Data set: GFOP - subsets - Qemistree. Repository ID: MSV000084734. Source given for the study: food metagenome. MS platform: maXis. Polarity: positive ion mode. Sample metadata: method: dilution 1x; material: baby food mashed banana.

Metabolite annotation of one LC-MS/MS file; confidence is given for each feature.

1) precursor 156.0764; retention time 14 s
81.0455(7) = C4H5N2+ loss of C2H5NO2
82.0521(20)
83.0607(49) = C4H7N2+ loss of C2H3NO2
93.0443(31) = C5H5N2+ loss of CH5NO2
95.0593(8) = C5H7N2+ loss of CH3NO2
110.0711(100) = C5H8N3+ histidine immonium
111.0736(4)
113.0070(5)
Assignment: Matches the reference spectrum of histidine. Formula C6H9N3O2, ion [M+H]+, structure [nH]1cnc(CC(N)C(=O)O)c1. Compound class: Organic acids and derivatives > Carboxylic acids and derivatives.

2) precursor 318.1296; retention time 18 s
95.0601(49) = C5H7N2+
110.0706(29) = C5H8N3+
124.0872(12) = C6H10N3+
137.0598(50) = C8H9O2+
156.0759(30) = C6H10N3O2+
178.0863(16) = C10H12NO2+
190.0967(100) = C10H12N3O+
194.0923(26) = C9H12N3O2+
202.0944(17)
220.1075(26) = C11H14N3O2+ loss of CH6O5
238.1181(57) = C11H16N3O3+ loss of CH4O4
256.1289(23) = C11H18N3O4+ loss of CH2O3
298.1264(16)
316.1396(18)
Assignment: Likely formula C12H19N3O7 ([M+H]+, ion C12H20N3O7+).
Ranked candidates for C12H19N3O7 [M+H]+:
- <small>D</small>-Fructose-<small>L</small>-histidine, O=C(O)C(Cc1cnc[nH]1)NCC(=O)C(O)C(O)C(O)CO 0.19
- N-(1-Deoxy-1-fructosyl)histidine, O=C(O)C(Cc1c[nH]cn1)NCC1(O)OC(CO)C(O)C1O 0.12
- O=C(O)C(Cc1cnc[nH]1)NCC1(O)OCC(O)C(O)C1O 0.05
- something else 0.64

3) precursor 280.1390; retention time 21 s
84.0817(12)
87.0322(8)
114.0914(13) = C6H12NO+
130.0847(10) = C6H12NO2+
143.0564(10)
150.0897(9) = C9H12NO+
154.0855(10) = C8H12NO2+
161.0679(18)
198.1118(40) = C10H16NO3+ loss of CH6O4
216.1226(100) = C10H18NO4+ loss of CH2O2 + H2O
217.1260(10)
234.1330(7) = C10H20NO5+ loss of CH2O2
244.1178(41) = C11H18NO5+ loss of 2 H2O
262.1278(26) = C11H20NO6+ loss of H2O
Assignment: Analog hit: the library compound | CC(C)(C)C(N)C(=O)OCC(=O)C(O)C(O)C(O)CO | [M+H]+ | delta -14.0157 | -CH2. Likely C11H21NO7, observed as [M+H]+. Treat the relationship as a lead only.

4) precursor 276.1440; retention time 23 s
86.0966(13) = C5H12N+
87.0318(9)
88.0401(11)
97.0286(8) = C5H5O2+
112.0391(13) = C5H6NO2+
127.0390(8) = C6H7O3+
128.1067(15) = C7H14NO+
132.1027(9)
143.0564(10)
161.0677(28)
212.1279(42) = C11H18NO3+ loss of CH2O2 + H2O
230.1378(100) = C11H20NO4+ loss of CH2O2
231.1396(10)
258.1330(24) = C12H20NO5+ loss of H2O
Assignment: Composition C12H22NO6+; not identified further. Class: Carboxylic acids and derivatives.
Ranked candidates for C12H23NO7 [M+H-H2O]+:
- CC(C)CC(NCC(=O)C(O)C(O)C(O)CO)C(=O)O 0.18
- CC(C)CC(NC(C=O)C(O)C(O)C(O)CO)C(=O)O 0.16
- something else 0.66

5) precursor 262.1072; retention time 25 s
86.0966(55)
132.1014(85)
133.1049(8)
135.0443(10) = C8H7O2+
146.0600(12) = C9H8NO+
153.0693(9) = C12H9+
162.0547(100) = C9H8NO2+
163.0598(14)
181.0643(11) = C13H9O+ loss of CH7NO3
199.0730(6) = C13H11O2+ loss of CH5NO2
200.0710(11) = C12H10NO2+ loss of C2H6O2
201.0781(8)
202.0856(7) = C12H12NO2+ loss of C2H4O2
227.0688(12) = C14H11O3+ loss of H2O + NH3
Assignment: Likely formula C14H15NO4 ([M+H]+, ion C14H16NO4+).
Ranked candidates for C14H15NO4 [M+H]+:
- OCc1ccc(C2NCCc3cc(O)c(O)cc32)o1 0.28
- O=C(O)C(NCc1ccc(CO)o1)c1ccccc1 0.16
- Oc1ccc2c3c1OC1C(O)CCC4(O)N(C2)CC314 0.04
- something else 0.52

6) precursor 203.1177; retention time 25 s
131.0745(6)
146.0597(10) = C9H8NO+ loss of C3H7N
154.0642(7) = C11H8N+ loss of CH7NO
157.0880(8)
159.0677(68) = C10H9NO+•
160.0738(20)
168.0805(6) = C12H10N+ loss of H2O + NH3
170.0599(12)
171.0674(27) = C11H9NO+•
174.0909(100) = C11H12NO+ loss of CH3N
175.0948(11)
184.0747(10)
186.0909(60) = C12H12NO+ loss of NH3
187.0936(7)
Assignment: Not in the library, but it fragments like Tetrahydroharmine (COc1ccc2c3c([nH]c2c1)C(C)NCC3) offset by -14.0157 = -CH2. Ion C12H15N2O+, neutral C12H14N2O. Reads as one CH2 fewer (demethylated form or lower homolog). Treat the relationship as a lead only.

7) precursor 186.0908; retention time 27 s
115.0537(14) = C9H7+ loss of C3H5NO
141.0693(24) = C11H9+ loss of CH3NO
143.0728(19) = C10H9N+•
144.0556(19) = C10H8O+•
146.0597(30) = C9H8NO+ loss of C3H4
154.0648(27) = C11H8N+ loss of CH4O
156.0789(14) = C11H10N+ loss of CH2O
157.0866(16)
167.0726(20) = C12H9N+•
168.0793(19) = C12H10N+ loss of H2O
170.0602(100) = C11H8NO+ loss of CH4
171.0670(95) = C11H9NO+•
184.0756(33)
186.0910(48) = C12H12NO+ precursor
Assignment: The ion is best explained as C12H12NO+. Co-elutes with 6, which gives this ion as a fragment: possibly formed in the source.

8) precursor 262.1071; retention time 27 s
86.0967(14)
118.0638(7) = C8H8N+
132.1009(21)
135.0433(10) = C8H7O2+
146.0595(15) = C9H8NO+
153.0688(8) = C12H9+
162.0547(100) = C9H8NO2+
163.0595(20)
181.0644(9) = C13H9O+ loss of CH7NO3
200.0693(10) = C12H10NO2+ loss of C2H6O2
201.0771(7)
202.0861(8) = C12H12NO2+ loss of C2H4O2
226.0850(7) = C14H12NO2+ loss of 2 H2O
227.0693(16) = C14H11O3+ loss of H2O + NH3
Assignment: Composition C14H16NO4+; not identified further.

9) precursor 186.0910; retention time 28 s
115.0541(23) = C9H7+ loss of C3H5NO
141.0686(24) = C11H9+ loss of CH3NO
143.0725(26) = C10H9N+•
144.0571(27) = C10H8O+•
146.0580(43)
154.0645(44) = C11H8N+ loss of CH4O
156.0807(16) = C11H10N+ loss of CH2O
157.0890(15) = C11H11N+•
167.0718(17) = C12H9N+•
168.0802(19) = C12H10N+ loss of H2O
170.0602(85) = C11H8NO+ loss of CH4
171.0673(100) = C11H9NO+•
184.0741(46)
186.0905(54) = C12H12NO+ precursor
Assignment: The ion is best explained as C12H12NO+. Co-elutes with 6, which gives this ion as a fragment: possibly formed in the source.

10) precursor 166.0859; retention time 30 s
91.0543(7) = C7H7+ benzyl/tropylium
93.0698(6) = C7H9+ loss of C2H3NO2
103.0541(71) = C8H7+ loss of CH5NO2
104.0573(6)
105.0445(11)
120.0805(100) = C8H10N+ phenylalanine immonium
121.0837(8)
Assignment: Putatively Phenylalanine (C9H11NO2, [M+H]+): NC(Cc1ccccc1)C(=O)O. Belongs to Organic acids and derivatives > Carboxylic acids and derivatives.

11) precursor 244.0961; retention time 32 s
135.0442(12) = C8H7O2+
148.0410(6)
153.0694(8) = C12H9+ loss of C2H5NO3
156.0821(6)
162.0546(100) = C9H8NO2+ loss of C5H6O
163.0598(9)
181.0688(7)
184.0727(6)
200.0704(29) = C12H10NO2+ loss of C2H4O
201.0784(10)
202.0860(14) = C12H12NO2+ loss of C2H2O
226.0860(11) = C14H12NO2+ loss of H2O
227.0700(12) = C14H11O3+ loss of NH3
244.0955(11) = C14H14NO3+ precursor
Assignment: Composition C14H14NO3+; not identified further.

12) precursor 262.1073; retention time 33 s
118.0652(7) = C8H8N+
134.0602(5) = C8H8NO+
135.0441(8) = C8H7O2+
146.0592(16) = C9H8NO+
153.0696(10) = C12H9+
162.0547(100) = C9H8NO2+
163.0600(17)
181.0647(10) = C13H9O+ loss of CH7NO3
199.0735(5) = C13H11O2+ loss of CH5NO2
200.0711(10)
201.0784(8)
202.0847(7) = C12H12NO2+ loss of C2H4O2
226.0851(6) = C14H12NO2+ loss of 2 H2O
227.0702(12) = C14H11O3+ loss of H2O + NH3
Assignment: Composition C14H16NO4+; not identified further.

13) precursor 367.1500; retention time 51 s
130.0650(35) = C9H8N+
132.0807(16) = C9H10N+
144.0806(46) = C10H10N+
146.0602(88) = C9H8NO+
156.0802(39) = C11H10N+
168.0791(19) = C12H10N+
170.0584(16) = C11H8NO+
183.0898(16) = C12H11N2+
188.0703(100) = C11H10NO2+
203.0531(19)
229.0961(37) = C13H13N2O2+
230.0825(17) = C16H10N2+•
258.1117(16) = C15H16NO3+
332.1122(36) = C17H18NO6+ loss of H2O + NH3
Assignment: Level 3: C17H22N2O7 | [M+H]+ | 1-beta-D-Glucopyranosyl-L-tryptophan or isomer | NC(Cc1cn(C2OC(CO)C(O)C(O)C2O)c2ccccc12)C(=O)O. Compound class: Nucleosides, nucleotides, and analogues / Nucleoside and nucleotide analogues.

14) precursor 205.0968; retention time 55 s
91.0546(7) = C7H7+
115.0537(18) = C9H7+ loss of C2H6N2O2
117.0593(13)
118.0648(98) = C8H8N+ loss of C3H5NO2
130.0650(19) = C9H8N+ indolylmethyl (quinolinium)
132.0805(30) = C9H10N+ loss of C2H3NO2
142.0648(25) = C10H8N+ loss of CH5NO2
143.0721(52) = C10H9N+•
144.0795(47) = C10H10N+ loss of CH3NO2
146.0594(100) = C9H8NO+ loss of C2H5NO
147.0629(8)
159.0914(16) = C10H11N2+ tryptophan immonium
170.0593(20) = C11H8NO+ loss of H2O + NH3
188.0700(15) = C11H10NO2+ loss of NH3
Assignment: Level 2: Tryptophan | C11H12N2O2 | [M+H]+ | NC(Cc1c[nH]c2ccccc12)C(=O)O

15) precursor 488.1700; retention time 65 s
130.0517(6)
136.0614(30) = C7H8N2O+•
137.0596(100) = C8H9O2+
138.0617(12)
151.0756(61) = C9H11O2+
162.0244(26) = C8H6N2S+•
179.0478(63)
181.0858(60) = C10H13O3+
182.0904(8)
233.0595(20)
268.0791(12)
298.0943(9) = C10H20NO7S+
308.0909(54)
309.0894(8)
Assignment: Likely formula C20H29N3O9S ([M+H]+, ion C20H30N3O9S+). Class: Carboxylic acids and derivatives.
Ranked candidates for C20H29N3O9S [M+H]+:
- COc1cc(C(CCO)SCC(NC(=O)CCC(N)C(=O)O)C(=O)NCC(=O)O)ccc1O (in silico) 0.18
- COc1cc(CC(CO)SCC(NC(=O)CCC(N)C(=O)O)C(=O)NCC(=O)O)ccc1O 0.06
- something else 0.76

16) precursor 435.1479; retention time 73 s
134.0447(13)
139.0395(13)
199.0587(27) = C9H11O5+
203.0532(15) = C8H11O6+
230.0669(6)
234.0524(5)
255.0832(46) = C10H16NaO6+
256.0789(11)
259.1153(26)
260.1213(5)
273.0944(100)
274.0961(12)
433.1639(5)
435.1472(89) = C16H28NaO12+ precursor
Assignment: Likely formula C16H28O12 ([M+Na]+, ion C16H28NaO12+).

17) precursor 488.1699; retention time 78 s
76.0220(11) = C2H6NS+
116.0168(10) = C4H6NOS+
130.0499(14) = C5H8NO3+
137.0587(100) = C8H9O2+
151.0754(76) = C9H11O2+
162.0211(47) = C5H8NO3S+
179.0480(63)
181.0856(80) = C10H13O3+
182.0883(10)
226.0613(11)
233.0586(31)
235.0639(12) = C9H15O5S+
308.0888(50)
314.0959(14) = C12H16N3O7+
Assignment: Likely formula C20H29N3O9S ([M+H]+, ion C20H30N3O9S+).
Ranked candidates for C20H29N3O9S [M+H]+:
- COc1cc(C(CCO)SCC(NC(=O)CCC(N)C(=O)O)C(=O)NCC(=O)O)ccc1O (in silico) 0.18
- COc1cc(CC(CO)SCC(NC(=O)CCC(N)C(=O)O)C(=O)NCC(=O)O)ccc1O 0.06
- something else 0.76

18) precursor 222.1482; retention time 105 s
91.0554(8)
103.0543(27) = C8H7+
115.0550(8)
117.0706(29)
123.0438(8) = C7H7O2+ loss of C6H13N
131.0482(61)
132.0521(8)
137.0599(14) = C8H9O2+ loss of C5H11N
145.0644(33) = C10H9O+ loss of C3H11NO
149.0596(100) = C9H9O2+ loss of C4H11N
161.0609(11)
162.0677(15) = C10H10O2+•
163.0737(21) = C10H11O2+ loss of C3H9N
205.1237(20)
Assignment: Composition C13H20NO2+; not identified further. Class: Tetrahydroisoquinolines.

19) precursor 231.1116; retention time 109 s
130.0642(16) = C9H8N+ indolylmethyl (quinolinium)
143.0726(49) = C10H9N+•
144.0796(13) = C10H10N+ loss of C3H5NO2
146.0575(13)
154.0648(16) = C11H8N+ loss of C2H7NO2
156.0777(15)
157.0881(9)
158.0966(100) = C11H12N+ loss of C2H3NO2
159.0995(9)
160.0772(9)
168.0807(34) = C12H10N+ loss of CH5NO2
169.0853(11)
184.0742(7)
214.0850(7) = C13H12NO2+ loss of NH3
Assignment: Neutral formula C13H14N2O2 ([M+H]+); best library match Tetrahydroharman-3-carboxylic acid, SMILES CC1NC(C(=O)O)Cc2c1[nH]c1ccccc21. (Alkaloids and derivatives / Harmala alkaloids)

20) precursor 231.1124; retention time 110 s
118.0639(5) = C8H8N+
130.0643(16) = C9H8N+ indolylmethyl (quinolinium)
143.0727(44) = C10H9N+•
144.0790(14)
146.0591(11) = C9H8NO+ loss of C4H7NO
154.0644(13) = C11H8N+ loss of C2H7NO2
156.0801(12) = C11H10N+ loss of C2H5NO2
157.0870(16) = C11H11N+•
158.0960(100) = C11H12N+ loss of C2H3NO2
159.0988(10)
167.0726(4)
168.0803(27) = C12H10N+ loss of CH5NO2
169.0833(4)
Assignment: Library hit: Tetrahydroharman-3-carboxylic acid; C13H14N2O2; [M+H]+; CC1NC(C(=O)O)Cc2c1[nH]c1ccccc21.

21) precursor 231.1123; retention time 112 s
130.0651(22) = C9H8N+ indolylmethyl (quinolinium)
143.0724(46) = C10H9N+•
144.0782(11)
146.0591(10) = C9H8NO+ loss of C4H7NO
154.0653(12) = C11H8N+ loss of C2H7NO2
156.0800(14) = C11H10N+ loss of C2H5NO2
157.0881(13) = C11H11N+•
158.0959(100) = C11H12N+ loss of C2H3NO2
159.0988(9)
168.0807(27) = C12H10N+ loss of CH5NO2
169.0854(6)
Assignment: C13H14N2O2, seen as [M+H]+. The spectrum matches Tetrahydroharman-3-carboxylic acid, CC1NC(C(=O)O)Cc2c1[nH]c1ccccc21 (MSI level 2). Belongs to Alkaloids and derivatives / Harmala alkaloids.

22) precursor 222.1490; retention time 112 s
103.0542(25) = C8H7+
115.0514(8)
117.0701(17) = C9H9+
123.0449(7)
131.0481(56)
132.0524(6)
137.0589(19) = C8H9O2+ loss of C5H11N
144.0562(7)
145.0626(37)
149.0590(100) = C9H9O2+ loss of C4H11N
150.0658(7)
162.0662(10)
163.0757(25) = C10H11O2+ loss of C3H9N
205.1223(25) = C13H17O2+ loss of NH3
Assignment: Composition C13H20NO2+; not identified further. Class: Tetrahydroisoquinolines.

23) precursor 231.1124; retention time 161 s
118.0653(6) = C8H8N+
130.0644(18) = C9H8N+ indolylmethyl (quinolinium)
143.0724(44) = C10H9N+•
144.0778(12)
146.0590(10) = C9H8NO+ loss of C4H7NO
154.0649(11) = C11H8N+ loss of C2H7NO2
156.0816(11)
157.0878(11) = C11H11N+•
158.0961(100) = C11H12N+ loss of C2H3NO2
159.1000(10)
168.0804(30) = C12H10N+ loss of CH5NO2
169.0862(7)
Assignment: [M+H]+, C13H14N2O2, c12ccccc1c1c([nH]2)C(C)NC(C(=O)O)C1, Tetrahydroharman-3-carboxylic acid [level 2]. (Alkaloids and derivatives / Harmala alkaloids)

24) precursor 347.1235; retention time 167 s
193.0768(32)
195.0919(35) = C13H11N2+
211.0858(100) = C13H11N2O+
219.0908(23) = C15H11N2+
221.0709(24) = C14H9N2O+
222.0773(20) = C14H10N2O+•
239.0812(35) = C14H11N2O2+
247.0869(19) = C16H11N2O+
265.0970(25) = C16H13N2O2+ loss of CH6O4
283.1065(47) = C16H15N2O3+ loss of CH2O2 + H2O
293.0907(51) = C17H13N2O3+ loss of 3 H2O
301.1182(58) = C16H17N2O4+ loss of CH2O2
311.1022(67) = C17H15N2O4+ loss of 2 H2O
329.1122(80) = C17H17N2O5+ loss of H2O
Assignment: Likely formula C17H18N2O6 ([M+H]+, ion C17H19N2O6+).
Ranked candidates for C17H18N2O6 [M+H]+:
- O=C(O)c1cc2c([nH]c3ccccc32)c(C(O)CC(O)C(O)CO)n1 (in silico) 0.14
- something else 0.86

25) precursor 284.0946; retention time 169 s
103.0543(21) = C8H7+
131.0487(100) = C9H7O+
132.0521(8)
163.0748(16) = C10H11O2+
Assignment: Composition C13H18NO4S+; not identified further. Class: Carboxylic acids and derivatives.

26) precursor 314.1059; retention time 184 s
105.0692(18) = C8H9+
115.0529(5) = C9H7+
133.0642(46) = C9H9O+
134.0682(5)
143.0596(5)
161.0592(100) = C10H9O2+
162.0625(9)
193.0853(24) = C11H13O3+
Assignment: Composition C14H20NO5S+; not identified further.

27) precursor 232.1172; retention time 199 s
71.0870(7)
74.0243(46) = C2H4NO2+
88.0399(64) = C3H6NO2+
99.0790(12) = C6H11O+
116.0333(31) = C4H6NO3+
116.1042(10)
134.0437(100) = C4H8NO4+ loss of C6H10O
135.0482(6)
Assignment: [M+H]+, C10H17NO5, CCCCCC(=O)NC(CC(=O)O)C(=O)O, Asp-C6:0 [level 2]

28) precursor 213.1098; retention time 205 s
103.0530(13) = C8H7+
105.0695(9) = C8H9+
107.0490(32) = C7H7O+
115.0522(9)
122.0345(8)
123.0422(11)
124.0513(12) = C7H8O2+•
147.0424(9) = C9H7O2+ loss of C2H10O2
152.0445(7)
155.0326(14) = C7H7O4+ loss of C4H10
163.0750(7) = C10H11O2+ loss of CH6O2
167.0688(100) = C9H11O3+ loss of C2H6O
168.0742(8)
195.0927(18)
Assignment: Likely formula C11H16O4 ([M+H]+, ion C11H17O4+). Class: Phenols.

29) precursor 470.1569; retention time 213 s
103.0541(9) = C8H7+
131.0480(100) = C9H7O+
132.0516(10)
162.0207(11) = C5H8NO3S+
163.0744(21) = C10H11O2+
179.0473(16)
233.0569(5)
308.0891(8)
Assignment: Likely formula C20H27N3O8S ([M+H]+, ion C20H28N3O8S+). Class: Carboxylic acids and derivatives.
Ranked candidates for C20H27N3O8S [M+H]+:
- COc1cc(C=CCSCC(NC(=O)CCC(N)C(=O)O)C(=O)NCC(=O)O)ccc1O 0.23
- COc1cc(C=CCNC(CCC(=O)NC(CS)C(=O)NCC(=O)O)C(=O)O)ccc1O (in silico) 0.05
- something else 0.72

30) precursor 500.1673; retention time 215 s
105.0692(7) = C8H9+
133.0637(26) = C9H9O+
161.0584(100) = C10H9O2+
162.0206(10) = C5H8NO3S+
162.0619(12)
179.0471(14)
193.0845(28) = C11H13O3+
233.0575(6)
308.0895(9)
Assignment: Likely formula C21H29N3O9S ([M+H]+, ion C21H30N3O9S+). Class: Carboxylic acids and derivatives.
Ranked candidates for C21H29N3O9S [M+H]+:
- S-sinapylglutathione, COc1cc(C=CCSCC(NC(=O)CCC(N)C(=O)O)C(=O)NCC(=O)O)cc(OC)c1O 0.43
- sinapyl-glutathione, COc1cc(C=CCNC(CCC(=O)NC(CS)C(=O)NCC(=O)O)C(=O)O)cc(OC)c1O 0.06
- something else 0.51
